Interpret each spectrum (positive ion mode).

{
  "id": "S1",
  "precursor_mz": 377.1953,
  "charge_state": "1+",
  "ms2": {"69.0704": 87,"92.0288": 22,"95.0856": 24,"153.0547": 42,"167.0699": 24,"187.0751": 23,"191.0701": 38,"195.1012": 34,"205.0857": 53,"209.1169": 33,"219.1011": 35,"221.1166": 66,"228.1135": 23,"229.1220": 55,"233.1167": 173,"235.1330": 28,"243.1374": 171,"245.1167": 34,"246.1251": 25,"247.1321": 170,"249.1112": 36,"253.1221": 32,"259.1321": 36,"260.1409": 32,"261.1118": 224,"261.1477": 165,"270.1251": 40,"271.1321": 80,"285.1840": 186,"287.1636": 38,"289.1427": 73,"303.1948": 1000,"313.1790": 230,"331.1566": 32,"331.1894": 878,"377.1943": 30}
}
C21H29O6+; most likely C21H28O6 as [M+H]+. No structure assigned. Likely class: Prenol lipids. Estimated probability 0.94.
Fragment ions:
  377.1943 = C21H29O6+ precursor
  331.1894 = C20H27O4+ (CH2O2 lost)
  313.1790 = C20H25O3+ (CH2O2 + H2O lost)
  303.1948 = C19H27O3+ (C2H2O3 lost)
  289.1427 = C17H21O4+ (C4H8O2 lost)
  285.1840 = C19H25O2+ (C2H4O4 lost)
  271.1321 = C17H19O3+ (C4H10O3 lost)
  261.1477 = C16H21O3+ (C5H8O3 lost)
  261.1118 = C15H17O4+ (C6H12O2 lost)
  247.1321 = C15H19O3+ (C6H10O3 lost)
  243.1374 = C16H19O2+ (C5H10O4 lost)
  233.1167 = C14H17O3+ (C7H12O3 lost)
  229.1220 = C15H17O2+ (C6H12O4 lost)
  221.1166 = C13H17O3+ (C8H12O3 lost)
  205.0857 = C12H13O3+ (C9H16O3 lost)
  153.0547 = C8H9O3+
  69.0704 = C5H9+

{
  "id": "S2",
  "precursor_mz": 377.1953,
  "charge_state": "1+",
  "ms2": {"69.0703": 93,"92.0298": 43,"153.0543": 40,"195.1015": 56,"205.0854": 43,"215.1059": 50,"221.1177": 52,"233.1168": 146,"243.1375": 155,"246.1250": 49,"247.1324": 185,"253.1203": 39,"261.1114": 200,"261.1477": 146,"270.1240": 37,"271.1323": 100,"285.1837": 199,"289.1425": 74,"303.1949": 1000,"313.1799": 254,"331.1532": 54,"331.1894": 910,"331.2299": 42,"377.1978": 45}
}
C21H29O6+; most likely C21H28O6 as [M+H]+. No structure assigned. Estimated probability 0.94.
Fragment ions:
  377.1978 = C21H29O6+ precursor
  331.1894 = C20H27O4+ (CH2O2 lost)
  331.1532 = C19H23O5+ (C2H6O lost)
  313.1799 = C20H25O3+ (CH2O2 + H2O lost)
  303.1949 = C19H27O3+ (C2H2O3 lost)
  271.1323 = C17H19O3+ (C4H10O3 lost)
  261.1477 = C16H21O3+ (C5H8O3 lost)
  261.1114 = C15H17O4+ (C6H12O2 lost)
  247.1324 = C15H19O3+ (C6H10O3 lost)
  243.1375 = C16H19O2+ (C5H10O4 lost)
  233.1168 = C14H17O3+ (C7H12O3 lost)
  221.1177 = C13H17O3+ (C8H12O3 lost)
  215.1059 = C14H15O2+ (C7H14O4 lost)
  205.0854 = C12H13O3+ (C9H16O3 lost)
  195.1015 = C11H15O3+ (C10H14O3 lost)
  153.0543 = C8H9O3+
  69.0703 = C5H9+

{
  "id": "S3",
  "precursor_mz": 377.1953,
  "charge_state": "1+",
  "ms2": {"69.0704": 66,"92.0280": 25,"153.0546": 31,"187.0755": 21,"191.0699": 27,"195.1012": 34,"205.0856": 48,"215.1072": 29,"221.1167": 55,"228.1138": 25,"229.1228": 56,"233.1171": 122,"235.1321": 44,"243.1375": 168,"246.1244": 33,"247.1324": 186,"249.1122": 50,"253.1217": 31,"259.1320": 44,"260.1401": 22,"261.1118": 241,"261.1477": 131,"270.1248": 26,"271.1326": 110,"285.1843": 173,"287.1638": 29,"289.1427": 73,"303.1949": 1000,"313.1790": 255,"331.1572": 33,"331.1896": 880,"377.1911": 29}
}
C21H29O6+; most likely C21H28O6 as [M+H]+. No structure assigned. Estimated probability 0.94.
Fragment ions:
  331.1896 = C20H27O4+ (CH2O2 lost)
  313.1790 = C20H25O3+ (CH2O2 + H2O lost)
  303.1949 = C19H27O3+ (C2H2O3 lost)
  289.1427 = C17H21O4+ (C4H8O2 lost)
  285.1843 = C19H25O2+ (C2H4O4 lost)
  271.1326 = C17H19O3+ (C4H10O3 lost)
  261.1477 = C16H21O3+ (C5H8O3 lost)
  261.1118 = C15H17O4+ (C6H12O2 lost)
  259.1320 = C16H19O3+ (C5H10O3 lost)
  249.1122 = C14H17O4+ (C7H12O2 lost)
  247.1324 = C15H19O3+ (C6H10O3 lost)
  243.1375 = C16H19O2+ (C5H10O4 lost)
  235.1321 = C14H19O3+ (C7H10O3 lost)
  233.1171 = C14H17O3+ (C7H12O3 lost)
  229.1228 = C15H17O2+ (C6H12O4 lost)
  221.1167 = C13H17O3+ (C8H12O3 lost)
  205.0856 = C12H13O3+ (C9H16O3 lost)
  69.0704 = C5H9+

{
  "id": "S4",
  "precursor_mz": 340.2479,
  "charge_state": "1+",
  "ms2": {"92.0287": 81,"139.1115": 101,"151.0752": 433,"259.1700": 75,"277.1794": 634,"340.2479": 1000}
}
Ion formula probably C19H34NO4+. Estimated probability 0.81.
Fragment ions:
  340.2479 = C19H34NO4+ precursor
  277.1794 = C17H25O3+ (C2H9NO lost)
  259.1700 = C17H23O2+ (C2H11NO2 lost)
  151.0752 = C9H11O2+ (C10H23NO2 lost)
  139.1115 = C9H15O+

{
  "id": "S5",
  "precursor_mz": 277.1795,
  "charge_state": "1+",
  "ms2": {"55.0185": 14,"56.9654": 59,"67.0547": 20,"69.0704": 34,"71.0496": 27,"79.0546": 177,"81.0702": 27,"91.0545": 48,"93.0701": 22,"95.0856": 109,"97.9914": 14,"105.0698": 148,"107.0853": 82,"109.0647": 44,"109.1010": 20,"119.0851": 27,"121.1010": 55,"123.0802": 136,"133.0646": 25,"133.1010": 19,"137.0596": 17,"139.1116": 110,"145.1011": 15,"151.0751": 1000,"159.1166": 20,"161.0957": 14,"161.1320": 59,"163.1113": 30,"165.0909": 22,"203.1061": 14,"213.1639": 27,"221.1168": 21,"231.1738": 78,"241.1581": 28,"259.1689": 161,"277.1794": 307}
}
Composition C17H25O3+; not identified further. May be an in-source fragment. Estimated probability 1.00. Co-elutes with S4, which gives this ion as a fragment: possibly formed in the source.
Fragment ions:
  277.1794 = C17H25O3+ precursor
  259.1689 = C17H23O2+ (H2O lost)
  231.1738 = C16H23O+ (CH2O2 lost)
  161.1320 = C12H17+ (C5H8O3 lost)
  151.0751 = C9H11O2+ (C8H14O lost)
  139.1116 = C9H15O+ (C8H10O2 lost)
  123.0802 = C8H11O+ (C9H14O2 lost)
  121.1010 = C9H13+ (C8H12O3 lost)
  109.0647 = C7H9O+ (C10H16O2 lost)
  107.0853 = C8H11+ (C9H14O3 lost)
  105.0698 = C8H9+ (C9H16O3 lost)
  95.0856 = C7H11+ (C10H14O3 lost)
  91.0545 = C7H7+ (C10H18O3 lost)
  79.0546 = C6H7+ (C11H18O3 lost)

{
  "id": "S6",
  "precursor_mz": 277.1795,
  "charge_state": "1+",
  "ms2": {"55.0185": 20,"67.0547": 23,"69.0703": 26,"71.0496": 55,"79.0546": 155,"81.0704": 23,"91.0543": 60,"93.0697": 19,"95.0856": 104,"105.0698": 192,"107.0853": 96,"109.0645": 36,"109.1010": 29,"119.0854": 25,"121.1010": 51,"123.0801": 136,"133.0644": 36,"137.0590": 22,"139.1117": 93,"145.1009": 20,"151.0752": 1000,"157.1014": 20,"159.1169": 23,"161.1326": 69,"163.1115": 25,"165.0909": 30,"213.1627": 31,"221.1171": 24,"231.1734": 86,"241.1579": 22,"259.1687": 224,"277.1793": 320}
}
Composition C17H25O3+; not identified further. May be an in-source fragment. Estimated probability 1.00.
Fragment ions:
  277.1793 = C17H25O3+ precursor
  259.1687 = C17H23O2+ (H2O lost)
  231.1734 = C16H23O+ (CH2O2 lost)
  161.1326 = C12H17+ (C5H8O3 lost)
  151.0752 = C9H11O2+ (C8H14O lost)
  139.1117 = C9H15O+ (C8H10O2 lost)
  123.0801 = C8H11O+ (C9H14O2 lost)
  121.1010 = C9H13+ (C8H12O3 lost)
  107.0853 = C8H11+ (C9H14O3 lost)
  105.0698 = C8H9+ (C9H16O3 lost)
  95.0856 = C7H11+ (C10H14O3 lost)
  91.0543 = C7H7+ (C10H18O3 lost)
  79.0546 = C6H7+ (C11H18O3 lost)
  71.0496 = C4H7O+

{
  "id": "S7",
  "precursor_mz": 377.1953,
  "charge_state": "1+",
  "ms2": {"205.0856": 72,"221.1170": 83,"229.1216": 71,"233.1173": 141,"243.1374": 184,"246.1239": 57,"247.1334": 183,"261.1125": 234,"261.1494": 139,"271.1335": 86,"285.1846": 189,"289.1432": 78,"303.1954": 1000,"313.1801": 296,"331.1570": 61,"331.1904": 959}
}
C21H29O6+; most likely C21H28O6 as [M+H]+. No structure assigned. Likely class: Prenol lipids. Estimated probability 0.94.
Fragment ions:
  331.1904 = C20H27O4+ (CH2O2 lost)
  313.1801 = C20H25O3+ (CH2O2 + H2O lost)
  303.1954 = C19H27O3+ (C2H2O3 lost)
  289.1432 = C17H21O4+ (C4H8O2 lost)
  285.1846 = C19H25O2+ (C2H4O4 lost)
  271.1335 = C17H19O3+ (C4H10O3 lost)
  261.1494 = C16H21O3+ (C5H8O3 lost)
  261.1125 = C15H17O4+ (C6H12O2 lost)
  247.1334 = C15H19O3+ (C6H10O3 lost)
  243.1374 = C16H19O2+ (C5H10O4 lost)
  233.1173 = C14H17O3+ (C7H12O3 lost)
  229.1216 = C15H17O2+ (C6H12O4 lost)
  221.1170 = C13H17O3+ (C8H12O3 lost)
  205.0856 = C12H13O3+ (C9H16O3 lost)

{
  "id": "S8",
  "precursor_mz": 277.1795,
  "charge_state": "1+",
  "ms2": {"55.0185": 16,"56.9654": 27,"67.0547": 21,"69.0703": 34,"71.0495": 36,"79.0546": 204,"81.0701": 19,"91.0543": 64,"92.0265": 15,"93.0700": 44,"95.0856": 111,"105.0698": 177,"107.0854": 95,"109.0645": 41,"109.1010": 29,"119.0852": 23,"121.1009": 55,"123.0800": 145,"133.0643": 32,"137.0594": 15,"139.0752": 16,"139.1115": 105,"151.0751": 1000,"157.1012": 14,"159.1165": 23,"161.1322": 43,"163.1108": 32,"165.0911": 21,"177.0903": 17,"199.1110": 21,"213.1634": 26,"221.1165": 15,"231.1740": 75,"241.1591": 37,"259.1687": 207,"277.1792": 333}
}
Composition C17H25O3+; not identified further. May be an in-source fragment. Estimated probability 1.00.
Fragment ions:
  277.1792 = C17H25O3+ precursor
  259.1687 = C17H23O2+ (H2O lost)
  231.1740 = C16H23O+ (CH2O2 lost)
  161.1322 = C12H17+ (C5H8O3 lost)
  151.0751 = C9H11O2+ (C8H14O lost)
  139.1115 = C9H15O+ (C8H10O2 lost)
  123.0800 = C8H11O+ (C9H14O2 lost)
  121.1009 = C9H13+ (C8H12O3 lost)
  109.0645 = C7H9O+ (C10H16O2 lost)
  107.0854 = C8H11+ (C9H14O3 lost)
  105.0698 = C8H9+ (C9H16O3 lost)
  95.0856 = C7H11+ (C10H14O3 lost)
  93.0700 = C7H9+ (C10H16O3 lost)
  91.0543 = C7H7+ (C10H18O3 lost)
  79.0546 = C6H7+ (C11H18O3 lost)
